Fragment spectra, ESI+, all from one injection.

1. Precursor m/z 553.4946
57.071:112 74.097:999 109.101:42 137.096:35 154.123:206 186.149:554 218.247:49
Main product ions: 186.149 C10H20NO2+, 154.123 C9H16NO+, 109.101 C8H13+, 74.097 C4H12N+, 57.071 C4H9+. C33H65N2O4+ fits the precursor and fragments; [M+H]+ of C33H64N2O4. Structure not assigned. Observed at 11.2 min.

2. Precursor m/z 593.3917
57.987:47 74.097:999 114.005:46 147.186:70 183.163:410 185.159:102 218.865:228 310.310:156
Unknown. Observed at 11.2 min.

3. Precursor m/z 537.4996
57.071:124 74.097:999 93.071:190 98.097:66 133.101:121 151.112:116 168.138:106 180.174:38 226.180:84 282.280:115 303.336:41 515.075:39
Fragment formulas: 282.280 C18H36NO+, 151.112 C10H15O+, 133.101 C10H13+, 93.071 C7H9+, 74.097 C4H12N+, 57.071 C4H9+. Best formula C33H64N2O3 as [M+H]+; not identified further. Observed at 11.3 min.

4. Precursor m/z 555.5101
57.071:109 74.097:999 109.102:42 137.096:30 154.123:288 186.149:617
Fragment formulas: 186.149 C10H20NO2+, 74.097 C4H12N+. Formula C33H66N2O4 ([M+H]+), rings plus double bonds: 2. No structure assigned. Observed at 11.5 min.

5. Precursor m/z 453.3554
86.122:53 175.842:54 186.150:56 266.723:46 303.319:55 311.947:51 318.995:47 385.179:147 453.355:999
Not annotated. Observed at 12.0 min.

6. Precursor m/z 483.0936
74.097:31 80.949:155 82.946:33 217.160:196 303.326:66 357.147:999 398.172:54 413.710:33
Unassigned. Observed at 12.1 min.

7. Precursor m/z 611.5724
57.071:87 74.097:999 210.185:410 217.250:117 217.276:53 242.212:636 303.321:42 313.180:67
Fragment formulas: 242.212 C14H28NO2+, 74.097 C4H12N+. Level 4: C37H75N2O4+. Observed at 12.5 min.

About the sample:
Source given for the study: environmental samples
Acquired on: Q Exactive HF
Preparation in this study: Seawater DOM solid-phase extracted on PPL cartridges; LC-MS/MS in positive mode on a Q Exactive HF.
Setting: incubation experiment E2
Method: LC-MS/MS positive mode, Q Exactive HF
Extract: PPL solid-phase extraction
Material: seawater dissolved organic matter
Dataset: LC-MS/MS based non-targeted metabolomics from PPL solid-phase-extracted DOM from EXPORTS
